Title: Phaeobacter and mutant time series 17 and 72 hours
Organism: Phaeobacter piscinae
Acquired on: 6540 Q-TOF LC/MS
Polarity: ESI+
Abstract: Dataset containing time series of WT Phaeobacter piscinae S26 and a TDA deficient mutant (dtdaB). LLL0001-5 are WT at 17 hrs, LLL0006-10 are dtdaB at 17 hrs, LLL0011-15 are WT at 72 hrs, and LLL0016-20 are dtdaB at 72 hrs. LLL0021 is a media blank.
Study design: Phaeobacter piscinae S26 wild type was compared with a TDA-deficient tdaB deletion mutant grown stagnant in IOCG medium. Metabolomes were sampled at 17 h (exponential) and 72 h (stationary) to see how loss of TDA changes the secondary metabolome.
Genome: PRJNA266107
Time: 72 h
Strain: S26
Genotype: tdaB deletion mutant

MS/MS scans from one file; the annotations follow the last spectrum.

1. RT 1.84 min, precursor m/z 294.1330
42.0342	68	C2H4N+
43.0184	32
58.0652	75	C3H8N+
77.0366	20
79.0542	408	C6H7+
91.0519	35
93.0698	164	C7H9+
97.9681	23
103.0538	999	C8H7+
104.0634	53
107.0479	215	C7H7O+
117.0717	42
120.0791	123
121.0653	248	C8H9O+
128.0502	53	C9H6N+
131.0478	68
131.0839	40
143.0866	46
144.0806	702	C10H10N+
160.1143	36
171.8587	32
2. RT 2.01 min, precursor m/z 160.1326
43.0176	145	C2H3O+
44.0485	244	C2H6N+
46.0283	97	CH4NO+
55.0540	50	C4H7+
55.9343	37
57.0699	419	C4H9+
60.0447	61	C2H6NO+
84.0800	999	C5H10N+ (loss of C3H8O2)
86.0592	117	C4H8NO+ (loss of C4H10O)
100.1112	668	C6H14N+ (loss of C2H4O2)
102.0911	550	C5H12NO+ (loss of C3H6O)
110.0238	24
114.0551	51
124.9578	31
142.1252	21
3. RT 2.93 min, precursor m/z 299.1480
43.0171	52	C2H3O+
43.0533	47	C3H7+
69.0331	732	C4H5O+
71.0477	52
81.0327	91	C5H5O+
83.0496	233	C5H7O+
85.0279	167	C4H5O2+
87.0434	38
99.0435	69	C5H7O2+
107.0855	213	C8H11+
111.0432	226	C6H7O2+
114.9716	30
119.0849	90	C9H11+
127.0362	55
129.0540	755	C6H9O3+
129.8754	25
133.0632	46
135.0804	999	C9H11O+
147.0656	640	C6H11O4+
165.0766	475	C6H13O5+
190.9143	60
195.0623	223
198.0272	20
198.9429	26
213.0748	222	C10H13O5+ (loss of C5H10O)
258.2796	277
4. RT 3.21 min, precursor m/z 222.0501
84.9594	21
91.0542	999	C7H7+
131.0090	23
133.8761	27
137.0339	132	C6H5N2O2+ (loss of C3H3NO2)
153.0275	21
178.0611	41	C8H8N3O2+ (loss of CO2)
181.0252	171	C7H5N2O4+ (loss of C2H3N)
5. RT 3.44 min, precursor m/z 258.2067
42.0337	34
43.0537	56
57.0698	292	C4H9+
71.0859	262	C5H11+
88.0394	184	C3H6NO2+
102.0547	64	C4H8NO2+
200.1652	999	C11H22NO2+ (loss of C3H6O)
212.2012	44	C13H26NO+ (loss of CH2O2)
6. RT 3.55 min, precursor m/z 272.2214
55.0538	38	C4H7+
56.0500	29	C3H6N+
57.0688	28	C4H9+
58.0651	32	C3H8N+
71.0860	65	C5H11+
72.0439	32	C3H6NO+
84.9598	25
86.0596	42	C4H8NO+
100.0761	46	C5H10NO+
114.0887	21
124.0739	26
142.9882	15
148.0823	19
154.1581	77	C10H20N+
156.1746	103	C10H22N+
163.0710	22
184.1696	232	C11H22NO+ (loss of C4H8O2)
185.1779	49
186.1849	58	C11H24NO+ (loss of C4H6O2)
190.9789	21
196.1687	16	C12H22NO+ (loss of C3H8O2)
198.1843	130	C12H24NO+ (loss of C3H6O2)
199.1916	124
214.1801	70	C12H24NO2+ (loss of C3H6O)
226.2155	105	C14H28NO+ (loss of CH2O2)
228.1947	17	C13H26NO2+ (loss of C2H4O)
254.2118	356	C15H28NO2+ (loss of H2O)
272.2222	999	C15H30NO3+ precursor
7. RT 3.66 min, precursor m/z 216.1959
44.0479	194
55.0538	72	C4H7+
57.0697	439	C4H9+
58.0644	322	C3H8N+
60.0447	222	C2H6NO+
71.0862	79	C5H11+
83.0862	21
97.9646	86
109.0986	67
114.9167	94
130.1564	103
153.8489	29
156.1736	999	C10H22N+ (loss of C2H4O2)
157.1764	84
158.1530	158	C9H20NO+ (loss of C3H6O)
158.1827	141
216.1925	48
8. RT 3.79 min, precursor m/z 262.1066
117.0698	309	C9H9+
145.0651	77	C10H9O+
173.0596	999	C11H9O2+ (loss of C3H7NO2)
216.1014	162	C13H14NO2+ (loss of CH2O2)
244.0984	46
262.1081	227	C14H16NO4+ precursor
9. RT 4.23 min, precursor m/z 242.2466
58.0661	33
72.0801	45	C4H10N+
73.0642	999	C4H9O+
84.9598	48
95.0852	70	C7H11+
144.1380	33
156.1748	53	C10H22N+ (loss of C5H10O)
170.1905	825	C11H24N+ (loss of C4H8O)
198.2172	27
200.1633	49
224.8035	46
242.2475	521	C15H32NO+ precursor
10. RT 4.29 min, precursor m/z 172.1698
41.0384	132	C3H5+
43.0171	193	C2H3O+
43.0536	710	C3H7+
57.0697	597	C4H9+
60.0445	999	C2H6NO+
71.0855	158
172.1694	146	C10H22NO+ precursor
11. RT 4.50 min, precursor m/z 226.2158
41.0388	264	C3H5+
43.0533	688	C3H7+
55.0539	290	C4H7+
56.0504	205	C3H6N+
57.0698	904	C4H9+
71.0862	419	C5H11+
84.9612	266
95.0674	73
96.0821	438
96.9513	76
97.0900	611
97.9913	304
99.9691	56
101.9495	203
111.0121	97
114.0918	999	C6H12NO+
143.9938	427
154.1578	177	C10H20N+ (loss of C4H8O)
166.1579	264	C11H20N+ (loss of C3H8O)
168.8900	40
181.0542	65
184.2058	319	C12H26N+ (loss of C2H2O)
194.1927	263
209.9847	160
12. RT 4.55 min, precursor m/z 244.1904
43.0533	118	C3H7+
44.0495	157	C2H6N+
57.0697	89	C4H9+
58.0638	26
62.0586	74
69.0697	34
71.0854	246	C5H11+
156.1746	999	C10H22N+ (loss of C3H4O3)
201.0869	46
202.1796	224	C11H24NO2+ (loss of C2H2O)
226.2514	31
232.8800	40
13. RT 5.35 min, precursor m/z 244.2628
43.0539	38	C3H7+
55.0536	11	C4H7+
57.0695	184	C4H9+
71.0855	153	C5H11+
85.1006	40	C6H13+
97.1009	19	C7H13+
115.0389	32
143.9976	17
203.0328	25
226.1787	14
226.2510	14	C15H32N+ (loss of H2O)
244.2629	999	C15H34NO+ precursor
14. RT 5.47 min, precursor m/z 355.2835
43.0532	777	C3H7+
55.0536	152	C4H7+
57.0694	558	C4H9+
65.0384	130	C5H5+
69.0695	999	C5H9+
71.0462	156
81.0682	373
83.0855	749	C6H11+
84.0509	103
85.0643	206	C5H9O+
85.0998	266
95.0851	500	C7H11+
97.1006	458	C7H13+
99.0808	325	C6H11O+
109.1011	103	C8H13+
111.0810	237	C7H11O+
111.1175	159	C8H15+
113.0963	385	C7H13O+
127.1127	346
135.1166	196	C10H15+
137.1345	96
147.1165	192	C11H15+
193.1617	187
240.1784	112
253.2525	204	C17H33O+
281.2470	156	C18H33O2+ (loss of C3H6O2)
297.0608	124
314.3456	110
15. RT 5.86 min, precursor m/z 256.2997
57.0696	101	C4H9+
71.0851	109	C5H11+
83.0843	11	C6H11+
85.1007	23	C6H13+
125.1300	9
233.1288	6
256.3000	999	C17H38N+ precursor
16. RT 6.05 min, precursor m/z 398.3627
57.0696	56	C4H9+
71.0858	48	C5H11+
85.1012	66	C6H13+
88.0391	81	C3H6NO2+
161.0297	27
340.3213	999	C21H42NO2+ (loss of C3H6O)
341.3241	44
352.3571	190	C23H46NO+ (loss of CH2O2)
398.3635	185	C24H48NO3+ precursor
17. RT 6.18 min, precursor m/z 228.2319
43.0533	175	C3H7+
46.0284	999	CH4NO+
55.0537	422	C4H7+
56.0481	27
57.0696	44	C4H9+
69.0698	280	C5H9+
70.0647	235	C4H8N+
71.0862	21
74.0984	22
83.0853	81	C6H11+
84.0809	132	C5H10N+
95.0842	33
97.1010	42	C7H13+
228.2314	58	C14H30NO+ precursor
18. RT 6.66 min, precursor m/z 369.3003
41.0381	30
43.0531	147	C3H7+
55.0535	51	C4H7+
57.0328	141	C3H5O+
57.0693	999	C4H9+
67.0535	88	C5H7+
69.0694	95	C5H9+
71.0849	661	C5H11+
81.0692	172	C6H9+
83.0845	201	C6H11+
85.1002	436	C6H13+
89.0593	27
95.0848	297	C7H11+
97.1005	145	C7H13+
99.1167	23
103.0748	31
109.1008	188	C8H13+
111.1165	52	C8H15+
123.1163	73	C9H15+
267.2663	32
285.2784	40
369.3004	800	C22H41O4+ precursor
19. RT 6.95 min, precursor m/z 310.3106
43.0416	38
43.0537	58	C3H7+
44.0493	40
46.0280	80	CH4NO+
55.0536	101	C4H7+
56.0492	94	C3H6N+
57.0695	95	C4H9+
67.0536	66	C5H7+
68.0489	111	C4H6N+
69.0693	158	C5H9+
70.0641	46	C4H8N+
71.0848	42	C5H11+
72.0443	999	C3H6NO+
82.0643	73	C5H8N+
83.0716	27
83.0845	89	C6H11+
84.0815	26
86.0590	31
95.0849	66	C7H11+
96.0803	58	C6H10N+
97.1010	32
109.1011	23
112.1129	26
138.1276	42	C9H16N+
196.2061	23
282.3192	31
292.3019	39
310.3098	452	C20H40NO+ precursor
20. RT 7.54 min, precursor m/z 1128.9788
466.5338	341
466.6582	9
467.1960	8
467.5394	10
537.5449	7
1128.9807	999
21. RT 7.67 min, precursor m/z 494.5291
41.0382	88	C3H5+
43.0532	464	C3H7+
55.0534	106	C4H7+
57.0693	995	C4H9+
67.0536	59	C5H7+
71.0852	425	C5H11+
74.0594	37
83.0861	47	C6H11+
85.0998	154
88.0750	83	C4H10NO+
97.1007	51	C7H13+
102.0922	58	C5H12NO+
200.2014	30
242.2456	323
256.2639	219	C16H34NO+
270.2794	200	C17H36NO+
271.3146	29
284.2974	54
326.3413	50	C21H44NO+
494.5290	999	C33H68NO+ precursor

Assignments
1 (294.1330): C15H20NO5+; most likely C15H19NO5 as [M+H]+. No structure assigned. Class: Carboxylic acids and derivatives.
2 (160.1326): The ion is C8H18NO2+.
3 (299.1480): C15H23O6+; most likely C15H22O6 as [M+H]+. No structure assigned.
Possible structures for C15H22O6 [M+H]+ (probability): Cc1ccc(C2OCC(O)C(C(O)C(O)CO)O2)cc1C 0.14; Cc1ccc(C2OC(CO)C(O)C(C(O)CO)O2)cc1C 0.11; Cc1ccc(C2OCC(O)C(C(O)C(O)CO)O2)c(C)c1 0.05; not listed 0.70
4 (222.0501): Tentative composition C9H8N3O4+.
5 (258.2067): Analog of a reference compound (CCCCCCCCNC(COC(C)=O)C(=O)O); mass difference -1.9793, +CH2 -O. 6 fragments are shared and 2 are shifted. That gives C14H27NO3 ([M+H]+). The link is tentative.
6 (272.2214): The ion is C15H30NO3+.
7 (216.1959): C12H26NO2+; most likely C12H25NO2 as [M+H]+. No structure assigned.
Possible structures for C12H25NO2 [M+H]+ (probability): methyl (2S)-2-(octylamino)propanoate, CCCCCCCCNC(C)C(=O)OC 0.12; 3-(octylamino)butanoic acid, CCCCCCCCNC(C)CC(=O)O 0.04; not listed 0.84
8 (262.1066): C14H16NO4+; most likely C14H15NO4 as [M+H]+. No structure assigned. Class: Carboxylic acids and derivatives.
Possible structures for C14H15NO4 [M+H]+ (probability): Cc1cc2cc(C(=O)NC(C)C(=O)O)oc2cc1C 0.13; Cc1c(C(=O)NC(C)C(=O)O)oc2c(C)cccc12 0.08; not listed 0.79
9 (242.2466): The ion is C15H32NO+.
10 (172.1698): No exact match. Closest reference: N-Octyl-2-pyrrolidone, CCCCCCCCN1CCCC1=O ([M+H]+ 198.1852), shifted by -26.0157 (-C2H2). 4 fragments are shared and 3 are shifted. That gives C10H21NO ([M+H]+). Reads as C2H2 fewer. The scaffold is a hypothesis.
11 (226.2158): The ion is C14H28NO+.
12 (244.1904): C13H26NO3+; most likely C13H25NO3 as [M+H]+. No structure assigned. Class: Carboxylic acids and derivatives.
Possible structures for C13H25NO3 [M+H]+ (probability): CCCCCCCCN(C(C)=O)C(C)C(=O)O (in silico) 0.07; 2-acetamidoundecanoic acid, CCCCCCCCCC(NC(C)=O)C(=O)O 0.06; not listed 0.87
13 (244.2628): The ion is C15H34NO+.
14 (355.2835): C21H39O4+; most likely C21H38O4 as [M+H]+. No structure assigned.
Possible structures for C21H38O4 [M+H]+ (probability): methyl 2-acetyloxyoctadec-9-enoate, CCCCCCCCC=CCCCCCCC(OC(C)=O)C(=O)OC 0.05; Plakortide F, CCC=CC(CC)CCCC1(CC)CC(CC)C(CC(=O)OC)OO1 0.04; not listed 0.91
15 (256.2997): The ion is C17H38N+. Class: Organonitrogen compounds.
16 (398.3627): C24H48NO3+; most likely C24H47NO3 as [M+H]+. No structure assigned. Class: Carboxylic acids and derivatives.
17 (228.2319): C14H30NO+; most likely C14H29NO as [M+H]+. No structure assigned.
Possible structures for C14H29NO [M+H]+ (probability): N-tetradecylidenehydroxylamine, CCCCCCCCCCCCCC=NO 0.18; N-tridecylmethanimine oxide, C=[N+]([O-])CCCCCCCCCCCCC 0.04; not listed 0.78
18 (369.3003): The ion is C22H41O4+.
Possible structures for C22H40O4 [M+H]+ (probability): [(3S)-2-oxooxolan-3-yl] octadecanoate, CCCCCCCCCCCCCCCCCC(=O)OC1CCOC1=O 0.10; not listed 0.90
19 (310.3106): C20H40NO+; most likely C20H39NO as [M+H]+. No structure assigned.
Possible structures for C20H39NO [M+H]+ (probability): CCCCCCCCCCCCCCCCCC=CC=NO (in silico) 0.09; CC(=CC=NO)CCCC(C)CCCC(C)CCCC(C)C 0.09; not listed 0.82
20 (1128.9788): No annotation.
21 (494.5291): C33H68NO+; most likely C33H67NO as [M+H]+. No structure assigned.
